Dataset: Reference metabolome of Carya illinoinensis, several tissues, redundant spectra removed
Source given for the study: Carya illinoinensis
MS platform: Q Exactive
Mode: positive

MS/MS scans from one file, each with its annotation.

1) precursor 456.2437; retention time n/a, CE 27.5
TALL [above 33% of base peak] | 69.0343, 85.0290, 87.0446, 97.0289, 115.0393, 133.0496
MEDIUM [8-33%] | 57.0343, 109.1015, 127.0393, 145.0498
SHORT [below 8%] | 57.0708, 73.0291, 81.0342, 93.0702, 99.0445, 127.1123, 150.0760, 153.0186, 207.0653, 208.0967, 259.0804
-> Likely formula C19H34O11 ([M+NH4]+, ion C19H38NO11+). Class: Fatty Acyls. Estimated probability 0.96.
Fragment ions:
57.0343: C3H5O+
57.0708: C4H9+
69.0343: C4H5O+
73.0291: C3H5O2+
81.0342: C5H5O+
85.0290: C4H5O2+
87.0446: C4H7O2+
93.0702: C7H9+
97.0289: C5H5O2+
99.0445: C5H7O2+
109.1015: C8H13+
115.0393: C5H7O3+
127.0393: C6H7O3+
127.1123: C8H15O+
133.0496: C5H9O4+
145.0498: C6H9O4+
150.0760: C5H12NO4+
153.0186: C7H5O4+
207.0653: C11H11O4+
208.0967: C11H14NO3+

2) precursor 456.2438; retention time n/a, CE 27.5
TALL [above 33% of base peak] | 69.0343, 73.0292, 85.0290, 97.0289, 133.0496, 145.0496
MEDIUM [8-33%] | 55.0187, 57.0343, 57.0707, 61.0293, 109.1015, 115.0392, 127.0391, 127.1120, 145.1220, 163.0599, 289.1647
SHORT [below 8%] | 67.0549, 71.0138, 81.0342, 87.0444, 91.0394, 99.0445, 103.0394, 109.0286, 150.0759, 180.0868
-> Likely formula C19H34O11 ([M+NH4]+, ion C19H38NO11+). Class: Fatty Acyls. Estimated probability 0.99.
Ranked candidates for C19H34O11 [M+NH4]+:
CCCCCCCC(=O)OC1OC(COC2OCC(O)C(O)C2O)C(O)C(O)C1O (in silico), p=0.21
something else, p=0.79
Fragment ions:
55.0187: C3H3O+
57.0343: C3H5O+
57.0707: C4H9+
61.0293: C2H5O2+
67.0549: C5H7+
69.0343: C4H5O+
71.0138: C3H3O2+
73.0292: C3H5O2+
81.0342: C5H5O+
85.0290: C4H5O2+
87.0444: C4H7O2+
91.0394: C3H7O3+
97.0289: C5H5O2+
99.0445: C5H7O2+
103.0394: C4H7O3+
109.0286: C6H5O2+
109.1015: C8H13+
115.0392: C5H7O3+
127.0391: C6H7O3+
127.1120: C8H15O+
133.0496: C5H9O4+
145.0496: C6H9O4+
145.1220: C8H17O2+
150.0759: C5H12NO4+
163.0599: C6H11O5+
180.0868: C6H14NO5+
289.1647: C14H25O6+

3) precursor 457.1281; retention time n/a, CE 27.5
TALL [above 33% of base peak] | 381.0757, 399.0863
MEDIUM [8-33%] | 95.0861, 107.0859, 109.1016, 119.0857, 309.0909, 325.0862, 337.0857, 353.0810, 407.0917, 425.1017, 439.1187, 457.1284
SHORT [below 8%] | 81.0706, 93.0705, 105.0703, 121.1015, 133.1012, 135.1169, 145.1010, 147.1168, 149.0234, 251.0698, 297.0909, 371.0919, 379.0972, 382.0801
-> Tentative composition C27H21O7+. Estimated probability 0.73.
Fragment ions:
81.0706: C6H9+
93.0705: C7H9+
95.0861: C7H11+
105.0703: C8H9+
107.0859: C8H11+
119.0857: C9H11+
145.1010: C11H13+
149.0234: C8H5O3+
251.0698: C16H11O3+
297.0909: C21H13O2+
309.0909: C22H13O2+
325.0862: C22H13O3+
337.0857: C23H13O3+
353.0810: C23H13O4+
371.0919: C23H15O5+
379.0972: C25H15O4+
381.0757: C24H13O5+
399.0863: C24H15O6+
407.0917: C26H15O5+
425.1017: C26H17O6+
439.1187: C27H19O6+
457.1284: C27H21O7+ (precursor)

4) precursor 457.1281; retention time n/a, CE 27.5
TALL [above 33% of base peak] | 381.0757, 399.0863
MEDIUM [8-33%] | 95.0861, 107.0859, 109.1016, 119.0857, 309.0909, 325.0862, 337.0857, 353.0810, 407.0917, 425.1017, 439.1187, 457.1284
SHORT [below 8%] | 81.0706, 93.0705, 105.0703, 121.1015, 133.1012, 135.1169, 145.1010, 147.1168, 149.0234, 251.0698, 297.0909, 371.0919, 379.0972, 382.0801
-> Tentative composition C27H21O7+. Estimated probability 0.73.
Fragment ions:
81.0706: C6H9+
93.0705: C7H9+
95.0861: C7H11+
105.0703: C8H9+
107.0859: C8H11+
119.0857: C9H11+
145.1010: C11H13+
149.0234: C8H5O3+
251.0698: C16H11O3+
297.0909: C21H13O2+
309.0909: C22H13O2+
325.0862: C22H13O3+
337.0857: C23H13O3+
353.0810: C23H13O4+
371.0919: C23H15O5+
379.0972: C25H15O4+
381.0757: C24H13O5+
399.0863: C24H15O6+
407.0917: C26H15O5+
425.1017: C26H17O6+
439.1187: C27H19O6+
457.1284: C27H21O7+ (precursor)

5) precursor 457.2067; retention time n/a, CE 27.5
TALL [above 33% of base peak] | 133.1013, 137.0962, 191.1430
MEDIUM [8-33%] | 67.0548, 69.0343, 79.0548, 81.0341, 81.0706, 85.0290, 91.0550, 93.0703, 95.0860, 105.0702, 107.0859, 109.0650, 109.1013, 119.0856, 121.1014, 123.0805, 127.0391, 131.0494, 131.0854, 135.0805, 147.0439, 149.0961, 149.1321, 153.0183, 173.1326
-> Likely formula C22H32O10 ([M+H]+, ion C22H33O10+). Class: Fatty Acyls. Estimated probability 0.94.
Ranked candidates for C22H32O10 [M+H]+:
CC1=CC(=O)CC(C)(C)C1C=CC(C)OC1OC(COC(=O)CC(=O)O)C(O)C(O)C1O (in silico), p=0.21
something else, p=0.79
Fragment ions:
67.0548: C5H7+
69.0343: C4H5O+
79.0548: C6H7+
81.0341: C5H5O+
81.0706: C6H9+
85.0290: C4H5O2+
91.0550: C7H7+
93.0703: C7H9+
95.0860: C7H11+
105.0702: C8H9+
107.0859: C8H11+
109.0650: C7H9O+
109.1013: C8H13+
119.0856: C9H11+
121.1014: C9H13+
123.0805: C8H11O+
127.0391: C6H7O3+
131.0494: C9H7O+
131.0854: C10H11+
133.1013: C10H13+
135.0805: C9H11O+
137.0962: C9H13O+
147.0439: C9H7O2+
149.0961: C10H13O+
149.1321: C11H17+
153.0183: C7H5O4+
173.1326: C13H17+
191.1430: C13H19O+

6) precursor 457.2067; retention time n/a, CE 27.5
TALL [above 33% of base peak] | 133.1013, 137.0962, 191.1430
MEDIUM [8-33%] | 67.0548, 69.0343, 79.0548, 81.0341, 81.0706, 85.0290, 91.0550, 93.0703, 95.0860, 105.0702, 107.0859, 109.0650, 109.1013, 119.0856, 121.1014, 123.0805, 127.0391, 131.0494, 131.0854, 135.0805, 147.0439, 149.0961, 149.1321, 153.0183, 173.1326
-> Likely formula C22H32O10 ([M+H]+, ion C22H33O10+). Estimated probability 0.94.
Ranked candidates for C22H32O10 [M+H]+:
CC1=CC(=O)CC(C)(C)C1C=CC(C)OC1OC(COC(=O)CC(=O)O)C(O)C(O)C1O (in silico), p=0.21
something else, p=0.79
Fragment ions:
67.0548: C5H7+
69.0343: C4H5O+
79.0548: C6H7+
81.0341: C5H5O+
81.0706: C6H9+
85.0290: C4H5O2+
91.0550: C7H7+
93.0703: C7H9+
95.0860: C7H11+
105.0702: C8H9+
107.0859: C8H11+
109.0650: C7H9O+
109.1013: C8H13+
119.0856: C9H11+
121.1014: C9H13+
123.0805: C8H11O+
127.0391: C6H7O3+
131.0494: C9H7O+
131.0854: C10H11+
133.1013: C10H13+
135.0805: C9H11O+
137.0962: C9H13O+
147.0439: C9H7O2+
149.0961: C10H13O+
149.1321: C11H17+
153.0183: C7H5O4+
173.1326: C13H17+
191.1430: C13H19O+

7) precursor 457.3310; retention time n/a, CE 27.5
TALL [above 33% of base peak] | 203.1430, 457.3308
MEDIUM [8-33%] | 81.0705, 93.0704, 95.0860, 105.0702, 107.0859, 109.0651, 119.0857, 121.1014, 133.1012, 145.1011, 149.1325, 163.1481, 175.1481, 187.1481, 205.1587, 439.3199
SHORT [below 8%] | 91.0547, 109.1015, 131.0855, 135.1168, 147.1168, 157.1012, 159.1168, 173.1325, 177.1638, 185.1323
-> Level 3: related to the [M+H]+ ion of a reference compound, CC1(C(=O)O)CCC2(C)CCC3(C)C(=C2C1)CC(=O)C1C2(C)CCC(=O)C(C)(C)C2CCC13C, with -C (-12.0000 Da). Ion C29H45O4+, neutral C29H44O4. The link is tentative.
Fragment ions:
81.0705: C6H9+
91.0547: C7H7+
93.0704: C7H9+
95.0860: C7H11+
105.0702: C8H9+
107.0859: C8H11+
109.0651: C7H9O+
109.1015: C8H13+
119.0857: C9H11+
121.1014: C9H13+
131.0855: C10H11+
133.1012: C10H13+
135.1168: C10H15+
145.1011: C11H13+
147.1168: C11H15+
149.1325: C11H17+
157.1012: C12H13+
159.1168: C12H15+
163.1481: C12H19+
173.1325: C13H17+
175.1481: C13H19+
177.1638: C13H21+
185.1323: C14H17+
187.1481: C14H19+
203.1430: C14H19O+
205.1587: C14H21O+
439.3199: C29H43O3+
457.3308: C29H45O4+ (precursor)

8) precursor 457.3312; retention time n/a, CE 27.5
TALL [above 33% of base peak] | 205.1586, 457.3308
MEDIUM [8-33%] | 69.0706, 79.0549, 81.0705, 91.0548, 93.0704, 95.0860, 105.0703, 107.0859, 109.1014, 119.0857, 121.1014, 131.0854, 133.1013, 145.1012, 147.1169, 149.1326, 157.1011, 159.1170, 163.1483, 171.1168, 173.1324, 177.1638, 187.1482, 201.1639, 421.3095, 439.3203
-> Level 3: related to the [M+H-H2O]+ ion of Asiatic Acid, CC1CCC2(C(=O)O)CCC3(C)C(=CCC4C5(C)CC(O)C(O)C(C)(CO)C5CCC43C)C2C1C, with -CH2 (-14.0157 Da). That gives C29H45O4+. The formula is firmer than the structure.
Fragment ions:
69.0706: C5H9+
79.0549: C6H7+
81.0705: C6H9+
91.0548: C7H7+
93.0704: C7H9+
95.0860: C7H11+
105.0703: C8H9+
107.0859: C8H11+
109.1014: C8H13+
119.0857: C9H11+
121.1014: C9H13+
131.0854: C10H11+
133.1013: C10H13+
145.1012: C11H13+
147.1169: C11H15+
149.1326: C11H17+
157.1011: C12H13+
159.1170: C12H15+
163.1483: C12H19+
171.1168: C13H15+
173.1324: C13H17+
177.1638: C13H21+
187.1482: C14H19+
201.1639: C15H21+
205.1586: C14H21O+
421.3095: C29H41O2+
439.3203: C29H43O3+
457.3308: C29H45O4+ (precursor)

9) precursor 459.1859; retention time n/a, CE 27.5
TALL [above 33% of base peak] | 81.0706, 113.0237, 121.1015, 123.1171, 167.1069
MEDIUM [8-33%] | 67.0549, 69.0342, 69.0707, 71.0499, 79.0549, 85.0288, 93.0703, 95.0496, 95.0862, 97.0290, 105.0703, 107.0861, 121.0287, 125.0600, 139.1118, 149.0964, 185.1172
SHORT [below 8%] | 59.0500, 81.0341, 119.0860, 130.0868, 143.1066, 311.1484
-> Likely formula C21H30O11 ([M+H]+, ion C21H31O11+). Estimated probability 0.92.
Fragment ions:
59.0500: C3H7O+
67.0549: C5H7+
69.0342: C4H5O+
69.0707: C5H9+
71.0499: C4H7O+
79.0549: C6H7+
81.0341: C5H5O+
81.0706: C6H9+
85.0288: C4H5O2+
93.0703: C7H9+
95.0496: C6H7O+
95.0862: C7H11+
97.0290: C5H5O2+
105.0703: C8H9+
107.0861: C8H11+
113.0237: C5H5O3+
119.0860: C9H11+
121.0287: C7H5O2+
121.1015: C9H13+
123.1171: C9H15+
125.0600: C7H9O2+
139.1118: C9H15O+
143.1066: C8H15O2+
149.0964: C10H13O+
167.1069: C10H15O2+
185.1172: C10H17O3+
311.1484: C16H23O6+

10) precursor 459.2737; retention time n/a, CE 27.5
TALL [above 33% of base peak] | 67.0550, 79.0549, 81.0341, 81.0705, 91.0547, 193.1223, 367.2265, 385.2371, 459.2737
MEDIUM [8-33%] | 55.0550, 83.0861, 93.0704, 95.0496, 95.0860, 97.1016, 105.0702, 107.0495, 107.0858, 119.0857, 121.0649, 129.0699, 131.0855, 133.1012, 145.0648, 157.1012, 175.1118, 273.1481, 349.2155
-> Composition C27H39O6+; not identified further. Estimated probability 0.96.
Fragment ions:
55.0550: C4H7+
67.0550: C5H7+
79.0549: C6H7+
81.0341: C5H5O+
81.0705: C6H9+
83.0861: C6H11+
91.0547: C7H7+
93.0704: C7H9+
95.0496: C6H7O+
95.0860: C7H11+
97.1016: C7H13+
105.0702: C8H9+
107.0495: C7H7O+
107.0858: C8H11+
119.0857: C9H11+
121.0649: C8H9O+
129.0699: C10H9+
131.0855: C10H11+
133.1012: C10H13+
145.0648: C10H9O+
157.1012: C12H13+
175.1118: C12H15O+
193.1223: C12H17O2+
273.1481: C17H21O3+
367.2265: C24H31O3+
385.2371: C24H33O4+
459.2737: C27H39O6+ (precursor)

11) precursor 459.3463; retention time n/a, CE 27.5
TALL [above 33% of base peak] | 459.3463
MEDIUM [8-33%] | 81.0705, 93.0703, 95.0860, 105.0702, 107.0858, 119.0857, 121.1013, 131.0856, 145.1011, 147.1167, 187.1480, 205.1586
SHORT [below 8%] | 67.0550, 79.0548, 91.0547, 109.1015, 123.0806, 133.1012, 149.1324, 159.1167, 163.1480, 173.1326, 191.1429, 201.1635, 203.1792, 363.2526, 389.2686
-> Composition C29H47O4+; not identified further. Class: Prenol lipids. Estimated probability 1.00.
Fragment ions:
67.0550: C5H7+
79.0548: C6H7+
81.0705: C6H9+
91.0547: C7H7+
93.0703: C7H9+
95.0860: C7H11+
105.0702: C8H9+
107.0858: C8H11+
109.1015: C8H13+
119.0857: C9H11+
121.1013: C9H13+
123.0806: C8H11O+
131.0856: C10H11+
133.1012: C10H13+
145.1011: C11H13+
147.1167: C11H15+
149.1324: C11H17+
159.1167: C12H15+
163.1480: C12H19+
173.1326: C13H17+
187.1480: C14H19+
191.1429: C13H19O+
201.1635: C15H21+
203.1792: C15H23+
205.1586: C14H21O+
363.2526: C22H35O4+
389.2686: C24H37O4+
459.3463: C29H47O4+ (precursor)

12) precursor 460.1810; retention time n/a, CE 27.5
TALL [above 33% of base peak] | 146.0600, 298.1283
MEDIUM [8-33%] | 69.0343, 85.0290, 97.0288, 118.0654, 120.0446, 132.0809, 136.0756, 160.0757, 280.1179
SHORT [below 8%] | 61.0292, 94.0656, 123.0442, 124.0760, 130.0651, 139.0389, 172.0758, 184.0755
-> Likely formula C20H29NO11 ([M+H]+, ion C20H30NO11+). Class: Organooxygen compounds. Estimated probability 0.97.
Fragment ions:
61.0292: C2H5O2+
69.0343: C4H5O+
85.0290: C4H5O2+
94.0656: C6H8N+
97.0288: C5H5O2+
118.0654: C8H8N+
120.0446: C7H6NO+
123.0442: C7H7O2+
124.0760: C7H10NO+
130.0651: C9H8N+
132.0809: C9H10N+
136.0756: C8H10NO+
139.0389: C7H7O3+
146.0600: C9H8NO+
160.0757: C10H10NO+
172.0758: C11H10NO+
184.0755: C12H10NO+
280.1179: C14H18NO5+
298.1283: C14H20NO6+

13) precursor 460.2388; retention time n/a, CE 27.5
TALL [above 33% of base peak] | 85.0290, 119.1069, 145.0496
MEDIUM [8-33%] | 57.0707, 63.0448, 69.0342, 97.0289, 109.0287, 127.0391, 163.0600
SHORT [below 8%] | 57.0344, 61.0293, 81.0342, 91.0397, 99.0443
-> Likely formula C18H34O12 ([M+NH4]+, ion C18H38NO12+). Class: Organooxygen compounds. Estimated probability 0.99.
Ranked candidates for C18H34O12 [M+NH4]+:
CCCCOCCOC1OC(CO)C(OC2OC(CO)C(O)C(O)C2O)C(O)C1O (in silico), p=0.06
CCCCOCCOC1OC(COC2OC(CO)C(O)C(O)C2O)C(O)C(O)C1O (in silico), p=0.04
something else, p=0.90
Fragment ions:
57.0344: C3H5O+
57.0707: C4H9+
61.0293: C2H5O2+
63.0448: C2H7O2+
69.0342: C4H5O+
81.0342: C5H5O+
85.0290: C4H5O2+
91.0397: C3H7O3+
97.0289: C5H5O2+
99.0443: C5H7O2+
109.0287: C6H5O2+
119.1069: C6H15O2+
127.0391: C6H7O3+
145.0496: C6H9O4+
163.0600: C6H11O5+

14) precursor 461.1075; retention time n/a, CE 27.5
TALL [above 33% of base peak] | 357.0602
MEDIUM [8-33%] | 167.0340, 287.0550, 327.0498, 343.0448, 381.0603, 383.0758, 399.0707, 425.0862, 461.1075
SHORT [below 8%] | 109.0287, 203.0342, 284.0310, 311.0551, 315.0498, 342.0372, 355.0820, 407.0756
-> Composition C22H21O11+; not identified further. Estimated probability 0.94.
Fragment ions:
109.0287: C6H5O2+
167.0340: C8H7O4+
203.0342: C11H7O4+
287.0550: C15H11O6+
311.0551: C17H11O6+
315.0498: C16H11O7+
327.0498: C17H11O7+
343.0448: C17H11O8+
355.0820: C19H15O7+
357.0602: C18H13O8+
381.0603: C20H13O8+
383.0758: C20H15O8+
399.0707: C20H15O9+
407.0756: C22H15O8+
425.0862: C22H17O9+
461.1075: C22H21O11+ (precursor)

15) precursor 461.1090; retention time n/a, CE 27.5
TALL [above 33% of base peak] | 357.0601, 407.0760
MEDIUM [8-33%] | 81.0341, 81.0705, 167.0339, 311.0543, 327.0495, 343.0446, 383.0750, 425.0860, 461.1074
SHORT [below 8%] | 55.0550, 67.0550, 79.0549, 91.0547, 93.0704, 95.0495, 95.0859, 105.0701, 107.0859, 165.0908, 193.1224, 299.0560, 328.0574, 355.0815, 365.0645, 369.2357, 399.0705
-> Composition C22H21O11+; not identified further. Estimated probability 0.94.
Fragment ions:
55.0550: C4H7+
67.0550: C5H7+
79.0549: C6H7+
81.0341: C5H5O+
81.0705: C6H9+
91.0547: C7H7+
93.0704: C7H9+
95.0495: C6H7O+
95.0859: C7H11+
105.0701: C8H9+
107.0859: C8H11+
165.0908: C10H13O2+
167.0339: C8H7O4+
299.0560: C16H11O6+
327.0495: C17H11O7+
343.0446: C17H11O8+
355.0815: C19H15O7+
357.0601: C18H13O8+
399.0705: C20H15O9+
407.0760: C22H15O8+
425.0860: C22H17O9+
461.1074: C22H21O11+ (precursor)

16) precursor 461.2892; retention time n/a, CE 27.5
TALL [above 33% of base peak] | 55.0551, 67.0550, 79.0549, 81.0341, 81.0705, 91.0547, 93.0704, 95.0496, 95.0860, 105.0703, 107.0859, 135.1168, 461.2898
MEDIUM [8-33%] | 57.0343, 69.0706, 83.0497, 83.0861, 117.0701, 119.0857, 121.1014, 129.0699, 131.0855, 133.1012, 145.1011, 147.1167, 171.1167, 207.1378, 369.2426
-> Composition C27H41O6+; not identified further. Estimated probability 0.97.
Fragment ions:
55.0551: C4H7+
57.0343: C3H5O+
67.0550: C5H7+
69.0706: C5H9+
79.0549: C6H7+
81.0341: C5H5O+
81.0705: C6H9+
83.0497: C5H7O+
83.0861: C6H11+
91.0547: C7H7+
93.0704: C7H9+
95.0496: C6H7O+
95.0860: C7H11+
105.0703: C8H9+
107.0859: C8H11+
117.0701: C9H9+
119.0857: C9H11+
121.1014: C9H13+
129.0699: C10H9+
131.0855: C10H11+
133.1012: C10H13+
135.1168: C10H15+
145.1011: C11H13+
147.1167: C11H15+
171.1167: C13H15+
207.1378: C13H19O2+
369.2426: C24H33O3+
461.2898: C27H41O6+ (precursor)

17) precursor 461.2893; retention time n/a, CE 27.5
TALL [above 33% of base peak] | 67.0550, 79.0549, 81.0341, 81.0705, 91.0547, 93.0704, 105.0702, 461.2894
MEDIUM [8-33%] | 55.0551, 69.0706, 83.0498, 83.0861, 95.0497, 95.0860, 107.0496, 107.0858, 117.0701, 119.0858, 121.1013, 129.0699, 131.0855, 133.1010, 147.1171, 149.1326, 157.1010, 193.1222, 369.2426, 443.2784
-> Composition C27H41O6+; not identified further. Estimated probability 0.97.
Fragment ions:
55.0551: C4H7+
67.0550: C5H7+
69.0706: C5H9+
79.0549: C6H7+
81.0341: C5H5O+
81.0705: C6H9+
83.0498: C5H7O+
83.0861: C6H11+
91.0547: C7H7+
93.0704: C7H9+
95.0497: C6H7O+
95.0860: C7H11+
105.0702: C8H9+
107.0496: C7H7O+
107.0858: C8H11+
117.0701: C9H9+
119.0858: C9H11+
121.1013: C9H13+
129.0699: C10H9+
131.0855: C10H11+
133.1010: C10H13+
147.1171: C11H15+
149.1326: C11H17+
157.1010: C12H13+
193.1222: C12H17O2+
369.2426: C24H33O3+
443.2784: C27H39O5+
461.2894: C27H41O6+ (precursor)

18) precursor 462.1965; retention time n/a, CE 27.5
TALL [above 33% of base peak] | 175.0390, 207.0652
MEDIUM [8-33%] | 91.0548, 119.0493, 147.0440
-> Likely formula C20H28O11 ([M+NH4]+, ion C20H32NO11+). Class: Cinnamic acids and derivatives. Estimated probability 0.99.
Ranked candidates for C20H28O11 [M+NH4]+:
COc1cc(C=CC(=O)OCC2OC(OC(C)CO)C(O)C(O)C2O)cc(OC)c1O (in silico), p=0.11
COc1cc(C=CC(=O)OCC2OC(OCC(C)O)C(O)C(O)C2O)cc(OC)c1O (in silico), p=0.03
something else, p=0.86
Fragment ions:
91.0548: C7H7+
119.0493: C8H7O+
147.0440: C9H7O2+
175.0390: C10H7O3+
207.0652: C11H11O4+

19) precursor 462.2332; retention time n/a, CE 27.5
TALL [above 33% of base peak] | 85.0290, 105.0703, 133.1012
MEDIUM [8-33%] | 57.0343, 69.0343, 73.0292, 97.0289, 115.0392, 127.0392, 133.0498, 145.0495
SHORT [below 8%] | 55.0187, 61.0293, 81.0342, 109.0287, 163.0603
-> Likely formula C21H32O10 ([M+NH4]+, ion C21H36NO10+). Class: Prenol lipids. Estimated probability 0.97.
Ranked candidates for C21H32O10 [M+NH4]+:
CC(C)c1ccc(COC2OC(COC3OCC(O)(CO)C3O)C(O)C(O)C2O)cc1 (in silico), p=0.15
CC(C)c1ccc(COC2OC(COC3OCC(O)C(O)C3O)C(O)C(O)C2O)cc1, p=0.11
something else, p=0.74
Fragment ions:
55.0187: C3H3O+
57.0343: C3H5O+
61.0293: C2H5O2+
69.0343: C4H5O+
73.0292: C3H5O2+
81.0342: C5H5O+
85.0290: C4H5O2+
97.0289: C5H5O2+
105.0703: C8H9+
109.0287: C6H5O2+
115.0392: C5H7O3+
127.0392: C6H7O3+
133.0498: C5H9O4+
133.1012: C10H13+
145.0495: C6H9O4+
163.0603: C6H11O5+

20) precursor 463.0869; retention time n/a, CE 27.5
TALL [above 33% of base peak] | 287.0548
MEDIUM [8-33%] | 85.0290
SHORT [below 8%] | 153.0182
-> Neutral formula C21H18O12 ([M+H]+); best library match Kaempferol 3-glucuronide, SMILES O=C(O)C1OC(Oc2c(-c3ccc(O)cc3)oc3cc(O)cc(O)c3c2=O)C(O)C(O)C1O. Regioisomers cannot be ruled out by MS2.
Fragment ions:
85.0290: C4H5O2+
153.0182: C7H5O4+
287.0548: C15H11O6+
